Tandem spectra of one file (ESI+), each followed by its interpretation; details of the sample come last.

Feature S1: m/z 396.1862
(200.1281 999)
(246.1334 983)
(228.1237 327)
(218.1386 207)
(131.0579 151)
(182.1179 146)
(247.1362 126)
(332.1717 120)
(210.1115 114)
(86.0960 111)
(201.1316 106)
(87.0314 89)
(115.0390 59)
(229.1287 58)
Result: Ion formula probably C16H30NO10+. Estimated probability 0.81. RT 0.9 min.
Annotated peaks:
86.0960: C5H12N+
115.0390: C5H7O3+
182.1179: C10H16NO2+
200.1281: C10H18NO3+
210.1115: C11H16NO3+
218.1386: C10H20NO4+
228.1237: C11H18NO4+
246.1334: C11H20NO5+
332.1717: C15H26NO7+

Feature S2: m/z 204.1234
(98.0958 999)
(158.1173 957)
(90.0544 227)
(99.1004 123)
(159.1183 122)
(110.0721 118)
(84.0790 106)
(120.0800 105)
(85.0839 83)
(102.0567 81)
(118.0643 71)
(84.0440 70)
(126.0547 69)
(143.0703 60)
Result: Ion formula C9H18NO4+; adduct and structure open. Estimated probability 1.00. RT 1.0 min.
Annotated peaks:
84.0440: C4H6NO+
90.0544: C3H8NO2+
98.0958: C6H12N+
118.0643: C8H8N+
120.0800: C8H10N+
126.0547: C6H8NO2+
143.0703: C7H11O3+
158.1173: C8H16NO2+

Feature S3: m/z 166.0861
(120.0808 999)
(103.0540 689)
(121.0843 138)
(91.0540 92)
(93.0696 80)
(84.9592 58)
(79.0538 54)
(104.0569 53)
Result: Neutral formula C9H11NO2 ([M+H]+); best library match Phenylalanine, SMILES C(c1ccccc1)C(N)C(=O)O. Isomers are not excluded. RT 1.0 min.
Annotated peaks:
79.0538: C6H7+
91.0540: C7H7+ benzyl/tropylium
93.0696: C7H9+
103.0540: C8H7+
120.0808: C8H10N+ phenylalanine immonium

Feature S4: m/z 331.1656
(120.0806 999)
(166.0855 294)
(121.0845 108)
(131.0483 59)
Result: Ion formula C18H23N2O4+; adduct and structure open. Estimated probability 1.00. RT 1.1 min.
Annotated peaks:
120.0806: C8H10N+
131.0483: C9H7O+
166.0855: C9H12NO2+
Structure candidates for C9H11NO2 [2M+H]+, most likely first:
Phenylalanine, NC(Cc1ccccc1)C(=O)O: 30%
none of these: 70%

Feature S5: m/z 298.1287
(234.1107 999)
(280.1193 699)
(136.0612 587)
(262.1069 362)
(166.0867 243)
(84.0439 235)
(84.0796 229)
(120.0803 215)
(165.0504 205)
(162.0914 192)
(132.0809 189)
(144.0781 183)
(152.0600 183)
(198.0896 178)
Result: Ion formula C14H20NO6+; adduct and structure open. Estimated probability 0.96. RT 1.2 min.
Annotated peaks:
84.0439: C4H6NO+
120.0803: C8H10N+
132.0809: C9H10N+
136.0612: C4H10NO4+
162.0914: C10H12NO+
166.0867: C9H12NO2+
198.0896: C10H14O4+•
262.1069: C14H16NO4+
280.1193: C14H18NO5+

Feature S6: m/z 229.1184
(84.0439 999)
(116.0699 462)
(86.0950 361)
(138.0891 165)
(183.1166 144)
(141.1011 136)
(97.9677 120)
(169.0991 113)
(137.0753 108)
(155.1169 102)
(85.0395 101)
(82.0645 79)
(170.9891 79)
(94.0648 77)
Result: Ion formula C10H17N2O4+; adduct and structure open. Estimated probability 0.92. RT 2.2 min.
Annotated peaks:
82.0645: C5H8N+
84.0439: C4H6NO+
85.0395: C3H5N2O+
94.0648: C6H8N+
116.0699: C5H10NO2+

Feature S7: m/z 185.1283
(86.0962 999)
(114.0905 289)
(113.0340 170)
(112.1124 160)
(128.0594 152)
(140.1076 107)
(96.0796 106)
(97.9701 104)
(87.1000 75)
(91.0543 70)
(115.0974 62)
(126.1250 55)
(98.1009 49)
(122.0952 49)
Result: Ion formula C9H17N2O2+; adduct and structure open. Estimated probability 0.98. RT 2.4 min.
Annotated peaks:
86.0962: C5H12N+
91.0543: C7H7+
112.1124: C7H14N+
113.0340: C4H5N2O2+
114.0905: C6H12NO+
140.1076: C8H14NO+

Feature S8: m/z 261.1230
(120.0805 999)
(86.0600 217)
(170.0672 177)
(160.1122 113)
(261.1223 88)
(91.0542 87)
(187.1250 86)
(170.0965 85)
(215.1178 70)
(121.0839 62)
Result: Ion formula C14H17N2O3+; adduct and structure open. Estimated probability 1.00. RT 2.5 min.
Annotated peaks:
86.0600: C4H8NO+
91.0542: C7H7+
120.0805: C8H10N+
160.1122: C11H14N+
170.0965: C12H12N+
215.1178: C13H15N2O+
261.1223: precursor

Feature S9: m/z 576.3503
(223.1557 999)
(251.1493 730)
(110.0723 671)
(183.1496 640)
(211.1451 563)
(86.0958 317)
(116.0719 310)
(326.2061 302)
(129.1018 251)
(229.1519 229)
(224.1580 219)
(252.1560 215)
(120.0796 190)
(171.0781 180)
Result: Ion C28H46N7O6+, likely [M+H]+ of C28H45N7O6; structure open. Likely class: Polypeptides. Estimated probability 0.91. RT 2.5 min.
Annotated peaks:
86.0958: C5H12N+
129.1018: C6H13N2O+
171.0781: C10H9N3+•
183.1496: C10H19N2O+
211.1451: C11H19N2O2+
223.1557: C11H19N4O+
Structure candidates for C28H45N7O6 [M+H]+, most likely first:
CC(C)CC(NC(=O)C1CCCN1C(=O)C(CC(C)C)NC(=O)C(N)Cc1cnc[nH]1)C(=O)N1CCCC1C(=O)O: 13%
CCC(C)C(NC(=O)C1CCCN1C(=O)C(NC(=O)C(N)Cc1cnc[nH]1)C(C)CC)C(=O)N1CCCC1C(=O)O (in silico): 4%
CCC(C)C(NC(=O)C(N)Cc1cnc[nH]1)C(=O)N1CCCC1C(=O)NC(CC(C)C)C(=O)N1CCCC1C(=O)O (in silico): 3%
none of these: 80%

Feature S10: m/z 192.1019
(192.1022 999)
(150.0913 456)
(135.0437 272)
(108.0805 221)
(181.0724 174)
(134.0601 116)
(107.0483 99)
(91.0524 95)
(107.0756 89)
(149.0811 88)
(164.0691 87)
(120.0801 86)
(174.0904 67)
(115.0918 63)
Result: Ion formula C11H14NO2+; adduct and structure open. Likely class: Pyridines and derivatives. Estimated probability 1.00. RT 2.7 min.
Annotated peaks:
107.0483: C7H7O+
108.0805: C7H10N+
120.0801: C8H10N+
134.0601: C8H8NO+
135.0437: C8H7O2+
150.0913: C9H12NO+
174.0904: C11H12NO+
192.1022: precursor

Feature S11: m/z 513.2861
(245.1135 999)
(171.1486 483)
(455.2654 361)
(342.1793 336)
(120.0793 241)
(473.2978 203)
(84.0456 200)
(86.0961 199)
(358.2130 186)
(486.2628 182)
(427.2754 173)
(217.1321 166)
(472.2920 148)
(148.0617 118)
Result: Unassigned. RT 2.9 min.

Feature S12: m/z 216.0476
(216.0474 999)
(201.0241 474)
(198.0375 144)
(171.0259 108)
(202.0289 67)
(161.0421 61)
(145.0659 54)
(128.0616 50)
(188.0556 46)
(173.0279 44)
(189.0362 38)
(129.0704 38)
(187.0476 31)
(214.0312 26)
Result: Ion C12H10NOS+, likely [M+H]+ of C12H9NOS; structure open. Estimated probability 0.97. RT 4.3 min.
Annotated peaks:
128.0616: C10H8+•
129.0704: C10H9+
161.0421: C10H9S+
171.0259: C11H7S+
189.0362: C11H9OS+
198.0375: C12H8NS+
201.0241: C11H7NOS+•
216.0474: precursor

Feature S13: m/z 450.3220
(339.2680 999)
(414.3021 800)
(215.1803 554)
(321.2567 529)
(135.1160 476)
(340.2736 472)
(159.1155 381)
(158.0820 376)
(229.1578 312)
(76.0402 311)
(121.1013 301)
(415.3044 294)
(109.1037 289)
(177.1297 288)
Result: Tentative: Glycoursodeoxycholic acid (C26H43NO5, [M+H]+), CC(CCC(=O)NCC(=O)O)C1CCC2C3C(O)CC4CC(O)CCC4(C)C3CCC12C, or a close isomer. Alternative with the same formula: glycodeoxycholic acid (CC(CCC(=O)NCC(=O)O)C1CCC2C3CCC4CC(O)CCC4(C)C3CC(O)C12C). RT 5.1 min.
Annotated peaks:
76.0402: C2H6NO2+
121.1013: C9H13+
135.1160: C10H15+
158.0820: C7H12NO3+
215.1803: C16H23+
229.1578: C16H21O+
321.2567: C24H33+
339.2680: C24H35O+
414.3021: C26H40NO3+

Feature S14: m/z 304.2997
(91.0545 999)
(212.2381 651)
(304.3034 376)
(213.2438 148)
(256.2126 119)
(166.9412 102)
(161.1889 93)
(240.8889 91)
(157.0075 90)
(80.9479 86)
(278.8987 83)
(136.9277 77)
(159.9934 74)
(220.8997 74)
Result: Ion formula C21H38N+; adduct and structure open. Estimated probability 1.00. RT 5.6 min.
Annotated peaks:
91.0545: C7H7+
212.2381: C14H30N+
304.3034: precursor

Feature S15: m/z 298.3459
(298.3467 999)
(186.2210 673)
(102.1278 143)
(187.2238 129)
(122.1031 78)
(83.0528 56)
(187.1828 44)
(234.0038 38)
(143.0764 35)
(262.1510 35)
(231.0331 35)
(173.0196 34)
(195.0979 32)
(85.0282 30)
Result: Ion formula C20H44N+; adduct and structure open. Estimated probability 0.92. RT 5.8 min.
Annotated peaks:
102.1278: C6H16N+
186.2210: C12H28N+
298.3467: precursor

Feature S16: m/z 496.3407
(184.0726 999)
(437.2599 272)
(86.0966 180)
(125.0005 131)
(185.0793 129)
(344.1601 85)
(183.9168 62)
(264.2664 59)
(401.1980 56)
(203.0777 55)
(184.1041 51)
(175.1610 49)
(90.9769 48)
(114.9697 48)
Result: Ion formula C24H51NO7P+; adduct and structure open. Estimated probability 1.00. RT 6.1 min.
Annotated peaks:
86.0966: C5H12N+
125.0005: C2H6O4P+
184.0726: C5H15NO4P+

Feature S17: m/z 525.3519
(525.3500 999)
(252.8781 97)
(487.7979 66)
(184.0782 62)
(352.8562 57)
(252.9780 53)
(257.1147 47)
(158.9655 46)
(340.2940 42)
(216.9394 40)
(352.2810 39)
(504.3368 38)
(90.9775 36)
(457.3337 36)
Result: Unknown. RT 6.9 min.

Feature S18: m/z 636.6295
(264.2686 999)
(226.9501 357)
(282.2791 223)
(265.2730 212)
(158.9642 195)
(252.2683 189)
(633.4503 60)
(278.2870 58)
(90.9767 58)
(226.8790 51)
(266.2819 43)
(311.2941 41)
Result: Fragments are those of a ceramide. Mass fits Cer 18:1;O2/23:0, C41H81NO3, as [M+H]+. RT 7.0 min.
Annotated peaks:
252.2683: C17H34N+
264.2686: C18H34N+
282.2791: C18H36NO+
311.2941: C20H39O2+

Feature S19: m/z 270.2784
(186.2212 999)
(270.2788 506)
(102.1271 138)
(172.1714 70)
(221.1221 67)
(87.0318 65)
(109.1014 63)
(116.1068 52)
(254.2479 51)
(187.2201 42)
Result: Ion formula C17H36NO+; adduct and structure open. Estimated probability 0.99. RT 7.0 min.
Annotated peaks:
102.1271: C6H16N+
109.1014: C8H13+
116.1068: C6H14NO+
186.2212: C12H28N+
254.2479: C16H32NO+
270.2788: precursor

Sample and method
Organism: Cutibacterium acnes
Acquired on: maXis
Preparation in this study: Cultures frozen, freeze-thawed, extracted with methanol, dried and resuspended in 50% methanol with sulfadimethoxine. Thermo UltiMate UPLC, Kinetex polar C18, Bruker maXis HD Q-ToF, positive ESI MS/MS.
Run details: medium: fecal culture medium with bile salts; material: bacterial culture; extract: methanol; method: polar C18 reverse phase, positive ESI, maXis Q-ToF; time: 72 h anaerobic incubation; strain: Propionibacterium acnes HL043PA2
Title: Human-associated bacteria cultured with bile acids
